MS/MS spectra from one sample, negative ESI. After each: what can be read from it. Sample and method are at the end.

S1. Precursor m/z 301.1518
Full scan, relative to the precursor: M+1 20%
m/z 70.0298, 5 = C3H4NO- | 73.0407, 50 = C2H5N2O- | 74.0247, 82 = C2H4NO2- | 88.0404, 4 = C3H6NO2- | 96.0091, 31 = C4H2NO2- | 114.0197, 48 = C4H4NO3- | 116.0718, 9 = C5H10NO2- | 127.0513, 13 = C5H7N2O2- | 129.1035, 11 = C6H13N2O- | 131.0463, 22 = C4H7N2O3- | 152.0716, 10 = C8H10NO2- | 155.0827, 5 = C7H11N2O2- | 168.0303, 4 = C7H6NO4- | 169.0982, 5 = C8H13N2O2- | 173.0930, 8 = C7H13N2O3- | 184.0733, 4 = C7H10N3O3- | 186.1248, 100 = C8H16N3O2- | 200.1404, 40 = C9H18N3O2- | 226.1194, 5 = C10H16N3O3- (loss of C2H5NO2) | 239.0681, 5 | 257.1620, 23 = C11H21N4O3- (loss of CO2) | 283.1418, 6 = C12H19N4O4- (loss of H2O) | 301.1520, 76 = C12H21N4O5- precursor
-> Likely formula C12H22N4O5 ([M-H]-, ion C12H21N4O5-). tR 1.2 min. CE 30.

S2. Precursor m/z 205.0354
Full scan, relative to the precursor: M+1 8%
m/z 71.0502, 17 = C4H7O- | 87.0088, 34 = C3H3O3- | 99.0452, 16 = C5H7O2- | 101.0244, 19 = C4H5O3- | 125.0244, 100 = C6H5O3- (loss of CH4O4) | 187.0249, 5 = C7H7O6- (loss of H2O) | 205.0355, 16 = C7H9O7- precursor
-> Neutral formula C7H10O7 ([M-H]-); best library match 2-methylcitrate, SMILES C(=O)(O)CC(O)(C(=O)O)C(C)C(=O)O. tR 1.2 min. CE 30.

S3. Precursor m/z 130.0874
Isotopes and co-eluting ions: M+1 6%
m/z 44.0141, 1 = CH2NO- (loss of C5H10O) | 84.0817, 1 = C5H10N- (loss of CH2O2) | 85.0296, 1 = C4H5O2- (loss of C2H7N) | 86.0328, 1 | 86.0612, 3 = C4H8NO- (loss of C2H4O) | 88.0404, 8 = C3H6NO2- (loss of C3H6) | 112.0405, 2 | 130.0874, 100 = C6H12NO2- precursor
-> Ion formula C6H12NO2-; adduct and structure open. tR 1.2 min. CE 30.

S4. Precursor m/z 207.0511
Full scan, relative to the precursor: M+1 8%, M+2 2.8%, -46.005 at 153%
m/z 59.0138, 27 = C2H3O2- | 73.0295, 64 = C3H5O2- | 83.0140, 6 = C4H3O2- | 87.0088, 52 = C3H3O3- | 89.0243, 5 = C3H5O3- | 101.0245, 8 = C4H5O3- | 105.0194, 100 = C3H5O4- | 125.0248, 9 = C6H5O3- (loss of CH6O4) | 127.0036, 21 = C5H3O4- (loss of C2H8O3) | 127.0296, 6 | 133.0508, 15 = C5H9O4- (loss of C2H2O3) | 161.0457, 75 = C6H9O5- (loss of CH2O2) | 163.0262, 24 | 189.0039, 6
-> Ion formula C7H11O7-; adduct and structure open. tR 1.2 min. CE 30.

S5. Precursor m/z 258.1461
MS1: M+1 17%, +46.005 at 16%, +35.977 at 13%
m/z 74.0247, 22 = C2H4NO2- | 84.0456, 4 = C4H6NO- | 88.0404, 35 = C3H6NO2- | 101.0721, 8 = C4H9N2O- | 102.0561, 19 = C4H8NO2- | 128.0354, 69 = C5H6NO3- | 129.1033, 23 = C6H13N2O- | 130.0515, 8 = C5H8NO3- | 130.0874, 100 = C6H12NO2- | 146.0461, 8 = C5H8NO4- | 169.0983, 5 = C8H13N2O2- (loss of C3H7NO2) | 171.1504, 31 = C9H19N2O- (loss of C2HNO3) | 181.0620, 7 = C8H9N2O3- (loss of C3H11NO) | 183.1137, 5 = C9H15N2O2- (loss of C2H5NO2) | 197.1297, 18 = C10H17N2O2- (loss of CH3NO2) | 214.1562, 28 = C10H20N3O2- (loss of CO2) | 215.1401, 96 = C10H19N2O3- (loss of HNCO) | 241.1195, 47 = C11H17N2O4- (loss of NH3) | 258.1461, 30 = C11H20N3O4- precursor
-> Ion formula C11H20N3O4-; adduct and structure open. Class: Carboxylic acids and derivatives. tR 1.2 min. CE 30.

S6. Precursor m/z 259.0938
m/z 102.0561, 17 = C4H8NO2- | 128.0353, 64 = C5H6NO3- | 129.1035, 18 = C6H13N2O- | 130.0516, 6 = C5H8NO3- | 130.0874, 100 = C6H12NO2- | 146.0460, 7 = C5H8NO4- | 171.1505, 29 | 181.0618, 4 = C8H9N2O3- (loss of C2H6O3) | 197.1296, 16 | 215.1402, 81 | 241.1196, 46
-> Likely formula C10H16N2O6 ([M-H]-, ion C10H15N2O6-). Class: Carboxylic acids and derivatives. tR 1.2 min. CE 30.

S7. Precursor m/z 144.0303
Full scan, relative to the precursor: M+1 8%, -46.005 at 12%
m/z 56.0506, 17 = C3H6N- (loss of C2O4) | 72.0092, 9 = C2H2NO2- (loss of C3H4O2) | 100.0041, 100 = C3H2NO3- (loss of C2H4O) | 100.0405, 12 = C4H6NO2- (loss of CO2) | 144.0305, 19 = C5H6NO4- precursor
-> Ion formula C5H6NO4-; adduct and structure open. tR 1.2 min. CE 30.

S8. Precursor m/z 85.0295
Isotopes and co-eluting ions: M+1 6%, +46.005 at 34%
m/z 55.0188, 2 = C3H3O- (loss of CH2O) | 57.0346, 2 = C3H5O- (loss of CO) | 85.0295, 100 = C4H5O2- precursor
-> Likely formula C4H6O2 ([M-H]-, ion C4H5O2-). tR 1.2 min. CE 30.
Ranked candidates for C4H6O2 [M-H]-: Methacrylic acid, C=C(C)C(=O)O 0.33; Crotonic acid, CC=CC(=O)O 0.14; not listed 0.53

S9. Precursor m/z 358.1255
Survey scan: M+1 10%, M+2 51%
m/z 128.0354, 100 = C5H6NO3- | 146.0459, 17 = C5H8NO4- | 167.0462, 16 = C7H7N2O3- | 185.0567, 45 = C7H9N2O4- | 229.0836, 5 = C9H13N2O5- | 270.1098, 6 = C11H16N3O5- (loss of C3H4O3) | 314.0991, 17 = C12H16N3O7- (loss of C2H4O) | 358.1274, 6 = C14H20N3O8- precursor
-> Likely formula C14H21N3O8 ([M-H]-, ion C14H20N3O8-). Class: Polypeptides. tR 1.2 min. CE 30.
Ranked candidates for C14H21N3O8 [M-H]-: CC(O)C(NC(=O)C1CCC(=O)N1)C(=O)NC(CCC(=O)O)C(=O)O (in silico) 0.19; not listed 0.81

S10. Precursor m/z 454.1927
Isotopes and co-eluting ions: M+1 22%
m/z 59.0139, 5 = C2H3O2- | 73.0295, 40 = C3H5O2- | 84.0452, 6 = C4H6NO- | 85.0295, 5 = C4H5O2- | 99.0450, 5 = C5H7O2- | 101.0245, 8 = C4H5O3- | 128.1085, 4 = C7H14NO- | 130.0874, 21 = C6H12NO2- | 152.1082, 100 = C9H14NO- | 161.0457, 33 = C6H9O5- | 164.1085, 11 = C10H14NO- | 170.1188, 67 = C9H16NO2- | 182.1186, 9 = C10H16NO2- | 194.1188, 7 = C11H16NO2- | 212.1293, 6 = C11H18NO3- | 214.1087, 33 = C10H16NO4- | 256.1197, 11 = C12H18NO5- | 274.1296, 21 = C12H20NO6- | 323.1097, 10
-> Ion formula C18H32NO12-; adduct and structure open. tR 1.2 min. CE 30.

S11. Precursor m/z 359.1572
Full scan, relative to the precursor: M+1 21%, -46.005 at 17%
m/z 74.0247, 47 = C2H4NO2- | 84.0092, 6 = C3H2NO2- | 113.0360, 7 = C4H5N2O2- | 114.0197, 7 = C4H4NO3- | 124.0401, 8 = C6H6NO2- | 127.0513, 54 = C5H7N2O2- | 128.0355, 100 = C5H6NO3- | 129.0391, 8 | 130.0871, 25 = C6H12NO2- | 131.0464, 33 = C4H7N2O3- | 141.0670, 15 = C6H9N2O2- | 146.0460, 13 = C5H8NO4- | 166.0873, 73 = C9H12NO2- | 167.0477, 7 | 173.0930, 33 = C7H13N2O3- | 179.1196, 16 = C10H15N2O- | 183.1139, 8 = C9H15N2O2- | 185.0566, 28 = C7H9N2O4- | 209.0933, 15 = C10H13N2O3- | 214.1576, 9 | 222.1248, 18 = C11H16N3O2- | 223.1087, 9 = C11H15N2O3- | 226.1199, 13 = C10H16N3O3- | 230.1149, 25 = C9H16N3O4- | 240.1360, 28 = C11H18N3O3- | 244.1278, 6 | 266.1146, 16 = C12H16N3O4- (loss of C2H7NO3) | 271.2148, 11 | 284.1250, 36 = C12H18N3O5- (loss of C2H5NO2) | 297.1569, 11 = C13H21N4O4- (loss of CH2O3) | 313.1046, 8 = C13H17N2O7- (loss of CH6N2) | 315.2045, 28 | 324.1211, 10 = C14H18N3O6- (loss of H2O + NH3) | 331.1175, 6 | 341.1468, 23 = C14H21N4O6- (loss of H2O) | 359.1576, 46 = C14H23N4O7- precursor
-> Ion formula C14H23N4O7-; adduct and structure open. tR 1.2 min. CE 30.

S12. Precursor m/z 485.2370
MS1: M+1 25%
m/z 74.0248, 10 = C2H4NO2- | 96.9601, 27 | 123.0565, 4 = C6H7N2O- | 126.0198, 20 = C5H4NO3- | 127.0515, 19 = C5H7N2O2- | 128.0354, 6 = C5H6NO3- | 129.1035, 8 = C6H13N2O- | 130.0511, 12 = C5H8NO3- | 167.0464, 15 = C7H7N2O3- | 169.0983, 19 = C8H13N2O2- | 186.1250, 21 = C8H16N3O2- | 187.0726, 100 = C7H11N2O4- | 187.1087, 11 = C8H15N2O3- | 240.0991, 16 = C10H14N3O4- | 297.1571, 14 = C13H21N4O4- | 315.1689, 5 | 393.1417, 5 = C17H21N4O7- (loss of C3H12N2O) | 485.2375, 82 = C20H33N6O8- precursor
-> Likely formula C20H34N6O8 ([M-H]-, ion C20H33N6O8-). Class: Carboxylic acids and derivatives. tR 1.2 min. CE 30.

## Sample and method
Sample origin: Lacticaseibacillus casei
Instrument: Thermo Orbitrap Exploris 120
Sample: method: negative ion mode, reversed phase; genotype: wild type; material: bacterial cells; time: 2 hours; treatment: hydrogen peroxide oxidative stress; dose: 1.5 mM; medium: MRS
Data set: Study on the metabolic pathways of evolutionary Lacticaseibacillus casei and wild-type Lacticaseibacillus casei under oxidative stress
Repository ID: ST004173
